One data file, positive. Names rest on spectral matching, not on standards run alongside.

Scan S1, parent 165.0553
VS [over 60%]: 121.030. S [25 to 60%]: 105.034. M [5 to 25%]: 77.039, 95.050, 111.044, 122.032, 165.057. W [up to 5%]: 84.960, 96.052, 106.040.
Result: The ion is C9H9O3+. Elutes at 5.1 min.
Peaks:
- 121.030: C7H5O2+ loss of C2H4O
- 111.044: C6H7O2+ loss of C3H2O
- 105.034: C7H5O+ loss of C2H4O2
- 95.050: C6H7O+ loss of C3H2O2
- 77.039: C6H5+ loss of C3H4O3

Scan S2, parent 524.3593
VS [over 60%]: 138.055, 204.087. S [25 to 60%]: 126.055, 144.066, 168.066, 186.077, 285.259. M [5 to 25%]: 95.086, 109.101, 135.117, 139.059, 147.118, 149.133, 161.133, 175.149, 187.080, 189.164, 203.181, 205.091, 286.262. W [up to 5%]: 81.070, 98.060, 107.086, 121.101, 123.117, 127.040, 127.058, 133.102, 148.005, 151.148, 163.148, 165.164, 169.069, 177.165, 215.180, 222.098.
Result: Likely formula C29H49NO7 ([M+H]+, ion C29H50NO7+). Elutes at 4.9 min.
Possible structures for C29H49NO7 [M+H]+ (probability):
- 8% CC(=O)NC1C(OC(C)C2CCC3C4CCC5CC(O)CCC5(C)C4CCC23C)OC(CO)C(O)C1O (in silico)
- 8% CC(=O)NC1C(OC2CCC3(C)C(CCC4C3CCC3(C)C(C(C)O)CCC43)C2)OC(CO)C(O)C1O (in silico)
- 84% other
Peaks:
- 285.259: C21H33+
- 222.098: C8H16NO6+
- 204.087: C8H14NO5+
- 203.181: C15H23+
- 189.164: C14H21+
- 186.077: C8H12NO4+
- 175.149: C13H19+
- 168.066: C8H10NO3+
- 163.148: C12H19+
- 161.133: C12H17+
- 149.133: C11H17+
- 147.118: C11H15+
- 144.066: C6H10NO3+
- 138.055: C7H8NO2+
- 135.117: C10H15+
- 126.055: C6H8NO2+
- 121.101: C9H13+
- 109.101: C8H13+
- 95.086: C7H11+

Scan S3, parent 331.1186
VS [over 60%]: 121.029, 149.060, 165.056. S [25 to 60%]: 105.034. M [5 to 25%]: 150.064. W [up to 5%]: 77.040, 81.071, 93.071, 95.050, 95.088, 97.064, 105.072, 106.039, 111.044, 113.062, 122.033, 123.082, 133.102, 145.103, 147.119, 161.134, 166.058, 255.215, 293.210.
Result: Likely formula C18H18O6 ([M+H]+, ion C18H19O6+). Elutes at 5.2 min.
Possible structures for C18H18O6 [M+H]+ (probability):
- 17% O=C(OCCOCCOC(=O)c1ccc(O)cc1)c1ccccc1 (in silico)
- 6% O=C(OCCOCCOC(=O)c1ccccc1O)c1ccccc1 (in silico)
- 77% other
Peaks:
- 165.056: C9H9O3+ loss of C9H10O3
- 149.060: C9H9O2+ loss of C9H10O4
- 121.029: C7H5O2+
- 105.034: C7H5O+

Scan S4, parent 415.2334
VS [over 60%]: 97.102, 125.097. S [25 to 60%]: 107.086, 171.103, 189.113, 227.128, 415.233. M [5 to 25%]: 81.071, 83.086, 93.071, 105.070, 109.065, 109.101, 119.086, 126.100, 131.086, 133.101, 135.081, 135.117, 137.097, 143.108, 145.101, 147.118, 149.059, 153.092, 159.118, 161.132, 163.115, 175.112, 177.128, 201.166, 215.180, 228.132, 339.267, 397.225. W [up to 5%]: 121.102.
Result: The ion is C21H35O8+. Elutes at 4.9 min.
Peaks:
- 415.233: precursor
- 397.225: C21H33O7+ loss of H2O
- 227.128: C12H19O4+ loss of C9H16O4
- 215.180: C16H23+
- 189.113: C9H17O4+
- 177.128: C12H17O+
- 175.112: C12H15O+
- 171.103: C9H15O3+
- 161.132: C12H17+
- 159.118: C12H15+
- 153.092: C9H13O2+
- 149.059: C9H9O2+
- 147.118: C11H15+
- 145.101: C11H13+
- 143.108: C8H15O2+
- 137.097: C9H13O+
- 135.117: C10H15+
- 135.081: C9H11O+
- 133.101: C10H13+
- 131.086: C10H11+
- 125.097: C8H13O+
- 121.102: C9H13+
- 119.086: C9H11+
- 109.101: C8H13+
- 109.065: C7H9O+
- 107.086: C8H11+
- 105.070: C8H9+
- 97.102: C7H13+
- 93.071: C7H9+
- 83.086: C6H11+
- 81.071: C6H9+

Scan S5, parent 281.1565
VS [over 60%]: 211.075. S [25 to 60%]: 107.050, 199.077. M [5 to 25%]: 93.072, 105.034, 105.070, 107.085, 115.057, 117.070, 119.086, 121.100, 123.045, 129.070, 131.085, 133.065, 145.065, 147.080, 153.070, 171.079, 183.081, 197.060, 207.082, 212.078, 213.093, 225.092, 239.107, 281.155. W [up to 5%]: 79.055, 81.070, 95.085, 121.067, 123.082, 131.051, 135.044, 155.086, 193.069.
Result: Likely formula C19H20O2 ([M+H]+, ion C19H21O2+). Elutes at 5.1 min.
Possible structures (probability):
- 45% Oc1ccc2cc1Oc1ccc(cc1)CCCC=CCC2 as [M+H]+
- 3% Acerogenin B, Oc1ccc2cc1Oc1ccc(cc1)CCCCC(O)CC2 as [M+H-H2O]+
- 52% other
Peaks:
- 281.155: precursor
- 239.107: C16H15O2+ loss of C3H6
- 225.092: C15H13O2+ loss of C4H8
- 213.093: C14H13O2+ loss of C5H8
- 211.075: C14H11O2+ loss of C5H10
- 207.082: C15H11O+ loss of C4H10O
- 199.077: C13H11O2+ loss of C6H10
- 197.060: C13H9O2+ loss of C6H12
- 183.081: C13H11O+ loss of C6H10O
- 155.086: C12H11+ loss of C7H10O2
- 153.070: C12H9+ loss of C7H12O2
- 147.080: C10H11O+ loss of C9H10O
- 145.065: C10H9O+ loss of C9H12O
- 135.044: C8H7O2+ loss of C11H14
- 133.065: C9H9O+ loss of C10H12O
- 131.085: C10H11+ loss of C9H10O2
- 129.070: C10H9+ loss of C9H12O2
- 123.045: C7H7O2+ loss of C12H14
- 119.086: C9H11+ loss of C10H10O2
- 117.070: C9H9+ loss of C10H12O2
- 107.085: C8H11+ loss of C11H10O2
- 107.050: C7H7O+ loss of C12H14O
- 105.070: C8H9+ loss of C11H12O2
- 105.034: C7H5O+ loss of C12H16O
- 95.085: C7H11+ loss of C12H10O2
- 81.070: C6H9+
- 79.055: C6H7+

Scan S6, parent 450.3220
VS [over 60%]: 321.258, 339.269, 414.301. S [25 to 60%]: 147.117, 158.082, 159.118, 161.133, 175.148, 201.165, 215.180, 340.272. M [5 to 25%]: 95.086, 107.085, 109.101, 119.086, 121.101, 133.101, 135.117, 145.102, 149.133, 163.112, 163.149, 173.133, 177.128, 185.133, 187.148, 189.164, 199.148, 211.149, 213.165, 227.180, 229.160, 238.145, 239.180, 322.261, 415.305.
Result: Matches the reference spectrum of Glycoursodeoxycholic acid. Formula C26H43NO5, ion [M+H]+, structure CC(CCC(=O)NCC(=O)O)C1CCC2C3C(O)CC4CC(O)CCC4(C)C3CCC12C. Ambiguous: glycodeoxycholic acid (CC(CCC(=O)NCC(=O)O)C1CCC2C3CCC4CC(O)CCC4(C)C3CC(O)C12C) fits too. Elutes at 4.8 min.
Peaks:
- 414.301: C26H40NO3+ loss of 2 H2O
- 339.269: C24H35O+ loss of C2H9NO4
- 321.258: C24H33+ loss of C2H11NO5
- 239.180: C18H23+
- 238.145: C13H20NO3+
- 229.160: C16H21O+
- 227.180: C17H23+
- 215.180: C16H23+
- 213.165: C16H21+
- 211.149: C16H19+
- 201.165: C15H21+
- 199.148: C15H19+
- 189.164: C14H21+
- 187.148: C14H19+
- 185.133: C14H17+
- 177.128: C12H17O+
- 175.148: C13H19+
- 173.133: C13H17+
- 163.112: C11H15O+
- 161.133: C12H17+
- 159.118: C12H15+
- 158.082: C7H12NO3+
- 149.133: C11H17+
- 147.117: C11H15+
- 145.102: C11H13+
- 135.117: C10H15+
- 133.101: C10H13+
- 121.101: C9H13+
- 119.086: C9H11+
- 107.085: C8H11+
- 95.086: C7H11+

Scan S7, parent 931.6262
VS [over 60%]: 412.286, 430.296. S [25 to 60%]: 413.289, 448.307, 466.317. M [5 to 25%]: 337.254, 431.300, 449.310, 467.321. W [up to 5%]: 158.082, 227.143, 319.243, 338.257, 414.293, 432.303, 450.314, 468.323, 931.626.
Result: The ion is C52H87N2O12+. Elutes at 4.8 min.
Possible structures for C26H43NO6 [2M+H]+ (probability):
- 30% glycocholic acid, CC(CCC(=O)NCC(=O)O)C1CCC2C3C(O)CC4CC(O)CCC4(C)C3CC(O)C12C
- 70% other
Peaks:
- 931.626: precursor
- 466.317: C26H44NO6+
- 448.307: C26H42NO5+
- 430.296: C26H40NO4+
- 412.286: C26H38NO3+
- 337.254: C24H33O+

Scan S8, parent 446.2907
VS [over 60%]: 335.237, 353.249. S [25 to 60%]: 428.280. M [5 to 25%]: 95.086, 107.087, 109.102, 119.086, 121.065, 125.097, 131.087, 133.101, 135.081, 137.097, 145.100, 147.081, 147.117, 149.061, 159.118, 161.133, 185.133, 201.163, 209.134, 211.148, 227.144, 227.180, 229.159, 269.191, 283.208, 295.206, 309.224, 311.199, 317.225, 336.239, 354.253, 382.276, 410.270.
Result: The ion is C26H40NO5+. Likely class: Steroids and steroid derivatives. Elutes at 5.2 min.
Peaks:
- 428.280: C26H38NO4+ loss of H2O
- 410.270: C26H36NO3+ loss of 2 H2O
- 382.276: C25H36NO2+ loss of CH2O2 + H2O
- 353.249: C24H33O2+ loss of C2H7NO3
- 335.237: C24H31O+ loss of C2H9NO4
- 317.225: C24H29+ loss of C2H11NO5
- 309.224: C22H29O+ loss of C4H11NO4
- 295.206: C21H27O+ loss of C5H13NO4
- 269.191: C19H25O+ loss of C7H15NO4
- 229.159: C16H21O+
- 227.180: C17H23+
- 227.144: C16H19O+
- 211.148: C16H19+
- 209.134: C16H17+
- 201.163: C15H21+
- 185.133: C14H17+
- 161.133: C12H17+
- 159.118: C12H15+
- 149.061: C9H9O2+
- 147.117: C11H15+
- 147.081: C10H11O+
- 137.097: C9H13O+
- 135.081: C9H11O+
- 133.101: C10H13+
- 125.097: C8H13O+
- 121.065: C8H9O+
- 119.086: C9H11+
- 109.102: C8H13+
- 107.087: C8H11+
- 95.086: C7H11+

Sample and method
Species: Homo sapiens
Mass spectrometer: maXis
Preparation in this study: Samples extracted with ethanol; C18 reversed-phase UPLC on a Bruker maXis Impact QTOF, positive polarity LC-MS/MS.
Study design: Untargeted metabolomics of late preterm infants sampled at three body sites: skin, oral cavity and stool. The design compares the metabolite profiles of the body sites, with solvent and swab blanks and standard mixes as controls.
Clinical group: healthy late preterm infant
Method: C18 RP-UPLC maXis Impact positive mode
Material: feces
MassIVE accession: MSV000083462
